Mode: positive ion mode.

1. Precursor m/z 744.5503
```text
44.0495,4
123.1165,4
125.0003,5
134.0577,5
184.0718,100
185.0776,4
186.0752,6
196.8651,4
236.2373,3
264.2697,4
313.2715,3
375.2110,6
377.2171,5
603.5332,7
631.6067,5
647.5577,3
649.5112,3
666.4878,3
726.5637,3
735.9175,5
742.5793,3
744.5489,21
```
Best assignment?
Ion formula C41H79NO8P+; adduct and structure open. Likely class: Glycerophospholipids. tR 15.6 min. CE 20.
Fragment ions: m/z 125.0003 C2H6O4P+ | m/z 184.0718 C5H15NO4P+ | m/z 603.5332 C39H71O4+ | m/z 744.5489 precursor

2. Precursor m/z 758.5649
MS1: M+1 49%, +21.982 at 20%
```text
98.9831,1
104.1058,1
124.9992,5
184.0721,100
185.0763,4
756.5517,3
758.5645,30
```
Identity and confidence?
Lipid: PC 34:2 (C42H80NO8P, [M+H]+). Sum composition; the individual chains are not resolved. tR 15.6 min. CE 20.
Fragment ions: m/z 124.9992 C2H6O4P+ | m/z 184.0721 C5H15NO4P+ | m/z 758.5645 precursor

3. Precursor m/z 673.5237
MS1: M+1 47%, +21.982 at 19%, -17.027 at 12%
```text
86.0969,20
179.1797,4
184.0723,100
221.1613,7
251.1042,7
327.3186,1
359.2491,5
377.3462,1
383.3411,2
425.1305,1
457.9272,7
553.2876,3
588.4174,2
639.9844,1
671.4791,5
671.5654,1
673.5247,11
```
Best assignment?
[M+H]+ of SM 32:2;O2, C37H73N2O6P (rule-based lipid annotation). tR 15.8 min. CE 20.
Fragment ions: m/z 86.0969 C5H12N+ | m/z 184.0723 C5H15NO4P+ | m/z 251.1042 C10H20O5P+ | m/z 673.5247 precursor

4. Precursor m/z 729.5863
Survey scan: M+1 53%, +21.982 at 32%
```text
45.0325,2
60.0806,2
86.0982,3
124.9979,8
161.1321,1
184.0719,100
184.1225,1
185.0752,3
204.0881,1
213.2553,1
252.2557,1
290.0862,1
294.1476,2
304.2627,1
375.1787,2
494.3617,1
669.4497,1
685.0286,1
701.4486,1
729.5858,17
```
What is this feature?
sphingomyelin; SM 36:2;O2; C41H81N2O6P; [M+H]+. tR 15.7 min. CE 20.
Fragment ions: m/z 124.9979 C4HN2O3+ | m/z 184.0719 C5H15NO4P+ | m/z 729.5858 precursor

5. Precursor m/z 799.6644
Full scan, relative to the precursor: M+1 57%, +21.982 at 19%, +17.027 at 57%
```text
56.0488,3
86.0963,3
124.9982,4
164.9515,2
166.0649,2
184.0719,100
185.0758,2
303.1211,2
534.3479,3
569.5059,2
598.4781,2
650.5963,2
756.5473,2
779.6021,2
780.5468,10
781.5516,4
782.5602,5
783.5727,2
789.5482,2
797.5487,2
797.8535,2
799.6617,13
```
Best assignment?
Level 3: SM 41:2;O2 | C46H91N2O6P | [M+H]+. tR 15.6 min. CE 20.
Fragment ions: m/z 124.9982 C4HN2O3+ | m/z 184.0719 C5H15NO4P+ | m/z 799.6617 precursor

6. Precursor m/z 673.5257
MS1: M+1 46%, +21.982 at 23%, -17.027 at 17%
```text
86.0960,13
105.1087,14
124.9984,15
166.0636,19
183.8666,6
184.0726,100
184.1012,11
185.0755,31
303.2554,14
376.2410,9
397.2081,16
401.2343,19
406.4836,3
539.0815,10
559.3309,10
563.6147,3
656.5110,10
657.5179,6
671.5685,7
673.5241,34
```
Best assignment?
Lipid: SM 32:2;O2 (C37H73N2O6P, [M+H]+). tR 15.8 min. CE 20.
Fragment ions: m/z 86.0960 C5H12N+ | m/z 166.0636 C12H8N+ | m/z 184.0726 C5H15NO4P+ | m/z 673.5241 precursor

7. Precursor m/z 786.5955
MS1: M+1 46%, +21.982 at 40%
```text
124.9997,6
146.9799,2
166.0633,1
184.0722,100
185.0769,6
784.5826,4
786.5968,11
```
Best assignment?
Lipid: PC 36:2 (C44H84NO8P, [M+H]+). tR 15.8 min. CE 20.
Fragment ions: m/z 124.9997 C2H6O4P+ | m/z 184.0722 C5H15NO4P+ | m/z 786.5968 precursor

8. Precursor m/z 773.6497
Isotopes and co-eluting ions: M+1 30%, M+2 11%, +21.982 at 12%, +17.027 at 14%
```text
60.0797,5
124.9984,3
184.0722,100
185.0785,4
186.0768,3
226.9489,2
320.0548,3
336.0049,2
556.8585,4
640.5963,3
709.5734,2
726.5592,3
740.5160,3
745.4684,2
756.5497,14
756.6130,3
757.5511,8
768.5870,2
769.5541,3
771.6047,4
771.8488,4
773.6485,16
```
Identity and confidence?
Lipid: SM 39:1;O2 (C44H89N2O6P, [M+H]+). tR 15.7 min. CE 20.
Fragment ions: m/z 60.0797 C3H10N+ | m/z 184.0722 C5H15NO4P+ | m/z 773.6485 precursor

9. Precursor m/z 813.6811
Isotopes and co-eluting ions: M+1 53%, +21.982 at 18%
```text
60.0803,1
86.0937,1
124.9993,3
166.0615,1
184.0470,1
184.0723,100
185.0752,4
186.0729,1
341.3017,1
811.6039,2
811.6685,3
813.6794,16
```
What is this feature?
SM 42:2;O2, C47H93N2O6P, [M+H]+; sphingomyelin by its class-specific fragments. tR 15.8 min. CE 20.
Fragment ions: m/z 184.0723 C5H15NO4P+ | m/z 813.6794 precursor

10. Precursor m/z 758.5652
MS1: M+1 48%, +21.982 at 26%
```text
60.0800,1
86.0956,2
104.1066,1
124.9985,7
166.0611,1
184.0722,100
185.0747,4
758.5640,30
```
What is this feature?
PC 34:2, C42H80NO8P, [M+H]+; phosphatidylcholine by its class-specific fragments. tR 15.6 min. CE 20.
Fragment ions: m/z 124.9985 C2H6O4P+ | m/z 184.0722 C5H15NO4P+ | m/z 758.5640 precursor

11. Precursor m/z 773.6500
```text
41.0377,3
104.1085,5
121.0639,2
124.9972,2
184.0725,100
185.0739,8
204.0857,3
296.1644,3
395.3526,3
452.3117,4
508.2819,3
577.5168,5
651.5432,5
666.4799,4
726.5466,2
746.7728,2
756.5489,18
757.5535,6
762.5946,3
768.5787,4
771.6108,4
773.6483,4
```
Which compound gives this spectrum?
Likely formula C44H89N2O6P ([M+H]+, ion C44H90N2O6P+). tR 15.8 min. CE 20.
Fragment ions: m/z 184.0725 C5H15NO4P+ | m/z 651.5432 C35H76N2O6P+ | m/z 773.6483 precursor

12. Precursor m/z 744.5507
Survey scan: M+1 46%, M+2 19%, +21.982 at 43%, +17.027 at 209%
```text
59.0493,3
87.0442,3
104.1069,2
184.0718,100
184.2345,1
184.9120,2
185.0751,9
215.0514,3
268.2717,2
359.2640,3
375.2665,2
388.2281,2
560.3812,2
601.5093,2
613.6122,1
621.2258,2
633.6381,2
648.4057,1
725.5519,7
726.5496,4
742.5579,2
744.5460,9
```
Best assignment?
Ion formula C41H79NO8P+; adduct and structure open. Likely class: Glycerophospholipids. tR 15.7 min. CE 20.
Fragment ions: m/z 184.0718 C5H15NO4P+ | m/z 744.5460 precursor

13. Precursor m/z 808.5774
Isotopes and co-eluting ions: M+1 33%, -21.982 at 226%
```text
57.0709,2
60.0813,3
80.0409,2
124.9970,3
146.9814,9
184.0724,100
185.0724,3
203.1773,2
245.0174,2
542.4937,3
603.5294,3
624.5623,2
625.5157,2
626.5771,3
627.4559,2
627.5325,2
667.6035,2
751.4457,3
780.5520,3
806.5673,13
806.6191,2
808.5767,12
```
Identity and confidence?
Ion formula C44H84NNaO8P+; adduct and structure open. Likely class: Glycerophospholipids. Another ion of the same compound would help confirm this. tR 15.7 min. CE 20.
Fragment ions: m/z 146.9814 C2H5NaO4P+ | m/z 808.5767 precursor

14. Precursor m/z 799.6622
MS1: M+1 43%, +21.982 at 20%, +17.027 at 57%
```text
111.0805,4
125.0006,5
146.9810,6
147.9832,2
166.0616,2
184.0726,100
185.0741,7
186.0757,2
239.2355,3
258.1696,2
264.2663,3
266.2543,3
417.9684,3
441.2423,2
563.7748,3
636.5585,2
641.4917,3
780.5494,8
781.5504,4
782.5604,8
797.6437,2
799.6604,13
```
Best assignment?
Lipid SM 41:2;O2 (C46H91N2O6P, [M+H]+); chains and positions are not fixed. tR 15.6 min. CE 20.
Fragment ions: m/z 184.0726 C5H15NO4P+ | m/z 799.6604 precursor

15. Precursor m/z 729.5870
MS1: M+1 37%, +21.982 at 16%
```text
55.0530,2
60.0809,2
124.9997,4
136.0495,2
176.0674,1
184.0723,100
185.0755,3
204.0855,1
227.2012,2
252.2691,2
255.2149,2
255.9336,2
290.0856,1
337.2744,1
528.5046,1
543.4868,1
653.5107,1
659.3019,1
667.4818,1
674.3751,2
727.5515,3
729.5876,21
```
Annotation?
Level 3: SM 36:2;O2 | C41H81N2O6P | [M+H]+. Sum composition; the individual chains are not resolved. tR 15.7 min. CE 20.
Fragment ions: m/z 124.9997 C2H6O4P+ | m/z 184.0723 C5H15NO4P+ | m/z 729.5876 precursor

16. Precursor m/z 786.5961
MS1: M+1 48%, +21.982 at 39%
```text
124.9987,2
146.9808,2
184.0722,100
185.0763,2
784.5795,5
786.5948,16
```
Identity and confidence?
Level 3: PC 36:2 | C44H84NO8P | [M+H]+. Only the total of carbons and double bonds is known. tR 15.6 min. CE 20.
Fragment ions: m/z 184.0722 C5H15NO4P+ | m/z 786.5948 precursor

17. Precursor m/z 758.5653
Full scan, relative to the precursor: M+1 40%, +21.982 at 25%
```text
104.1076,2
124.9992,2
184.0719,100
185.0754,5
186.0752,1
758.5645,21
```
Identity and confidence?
Lipid: PC 34:2 (C42H80NO8P, [M+H]+). tR 15.6 min. CE 20.
Fragment ions: m/z 184.0719 C5H15NO4P+ | m/z 758.5645 precursor

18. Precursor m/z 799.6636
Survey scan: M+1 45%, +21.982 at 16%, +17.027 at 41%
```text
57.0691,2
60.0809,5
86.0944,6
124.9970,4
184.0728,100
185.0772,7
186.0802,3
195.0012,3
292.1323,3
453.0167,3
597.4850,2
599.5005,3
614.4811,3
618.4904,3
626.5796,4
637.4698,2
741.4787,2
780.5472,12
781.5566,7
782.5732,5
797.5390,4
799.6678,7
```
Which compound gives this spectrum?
Fragments are those of a sphingomyelin. Mass fits SM 41:2;O2, C46H91N2O6P, as [M+H]+. tR 15.7 min. CE 20.
Fragment ions: m/z 60.0809 C3H10N+ | m/z 124.9970 C4HN2O3+ | m/z 184.0728 C5H15NO4P+ | m/z 799.6678 precursor

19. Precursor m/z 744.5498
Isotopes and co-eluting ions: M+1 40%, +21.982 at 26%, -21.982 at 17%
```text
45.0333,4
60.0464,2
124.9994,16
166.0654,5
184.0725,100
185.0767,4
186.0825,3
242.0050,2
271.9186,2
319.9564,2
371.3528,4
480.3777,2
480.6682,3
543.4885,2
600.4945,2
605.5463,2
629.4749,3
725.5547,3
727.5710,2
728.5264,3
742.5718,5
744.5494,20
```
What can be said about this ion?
Ion formula C41H79NO8P+; adduct and structure open. Likely class: Glycerophospholipids. tR 15.6 min. CE 20.
Fragment ions: m/z 45.0333 C2H5O+ | m/z 124.9994 C2H6O4P+ | m/z 166.0654 C12H8N+ | m/z 184.0725 C5H15NO4P+ | m/z 744.5494 precursor

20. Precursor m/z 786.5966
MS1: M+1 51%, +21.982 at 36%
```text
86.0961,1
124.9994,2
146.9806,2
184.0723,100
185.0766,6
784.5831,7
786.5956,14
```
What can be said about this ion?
PC 36:2, C44H84NO8P, [M+H]+; phosphatidylcholine by its class-specific fragments. tR 15.8 min. CE 20.
Fragment ions: m/z 184.0723 C5H15NO4P+ | m/z 786.5956 precursor

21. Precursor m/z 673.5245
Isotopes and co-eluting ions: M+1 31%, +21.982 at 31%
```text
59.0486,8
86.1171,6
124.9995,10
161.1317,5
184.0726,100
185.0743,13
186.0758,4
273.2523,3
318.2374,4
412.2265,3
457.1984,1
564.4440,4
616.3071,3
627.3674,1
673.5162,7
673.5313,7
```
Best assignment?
[M+H]+ of SM 32:2;O2, C37H73N2O6P (rule-based lipid annotation). Only the total of carbons and double bonds is known. tR 15.8 min. CE 20.
Fragment ions: m/z 59.0486 C3H7O+ | m/z 124.9995 C2H6O4P+ | m/z 161.1317 C12H17+ | m/z 184.0726 C5H15NO4P+ | m/z 673.5313 precursor

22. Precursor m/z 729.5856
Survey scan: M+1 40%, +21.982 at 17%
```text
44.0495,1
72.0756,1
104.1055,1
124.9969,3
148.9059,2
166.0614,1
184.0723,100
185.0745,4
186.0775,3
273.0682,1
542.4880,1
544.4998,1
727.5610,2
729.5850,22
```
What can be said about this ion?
[M+H]+ of SM 36:2;O2, C41H81N2O6P (rule-based lipid annotation). Only the total of carbons and double bonds is known. tR 15.7 min. CE 20.
Fragment ions: m/z 184.0723 C5H15NO4P+ | m/z 729.5850 precursor

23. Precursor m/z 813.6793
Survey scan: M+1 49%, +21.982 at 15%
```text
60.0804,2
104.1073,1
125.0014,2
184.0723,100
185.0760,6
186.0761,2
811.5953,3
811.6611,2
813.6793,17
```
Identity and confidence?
Lipid: SM 42:2;O2 (C47H93N2O6P, [M+H]+). Sum composition; the individual chains are not resolved. tR 15.8 min. CE 20.
Fragment ions: m/z 184.0723 C5H15NO4P+ | m/z 813.6793 precursor

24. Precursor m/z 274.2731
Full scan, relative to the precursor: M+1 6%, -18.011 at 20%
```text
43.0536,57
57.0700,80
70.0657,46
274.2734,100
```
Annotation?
Ion formula C16H36NO2+; adduct and structure open. tR 15.8 min. CE 20.
Fragment ions: m/z 43.0536 C3H7+ | m/z 57.0700 C4H9+ | m/z 274.2734 precursor

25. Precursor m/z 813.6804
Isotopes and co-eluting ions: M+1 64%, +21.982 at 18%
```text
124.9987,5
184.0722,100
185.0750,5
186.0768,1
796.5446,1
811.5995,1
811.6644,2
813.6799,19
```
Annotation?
Lipid: SM 42:2;O2 (C47H93N2O6P, [M+H]+). tR 15.8 min. CE 20.
Fragment ions: m/z 124.9987 C2H6O4P+ | m/z 184.0722 C5H15NO4P+ | m/z 813.6799 precursor

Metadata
Organism or sample type: Homo sapiens
MS platform: Bruker TIMS tof MS
Study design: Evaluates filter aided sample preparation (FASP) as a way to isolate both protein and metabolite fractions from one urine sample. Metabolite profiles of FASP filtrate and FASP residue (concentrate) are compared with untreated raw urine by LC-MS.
Material: urine
Extract: FASP residue (concentrate)
Sample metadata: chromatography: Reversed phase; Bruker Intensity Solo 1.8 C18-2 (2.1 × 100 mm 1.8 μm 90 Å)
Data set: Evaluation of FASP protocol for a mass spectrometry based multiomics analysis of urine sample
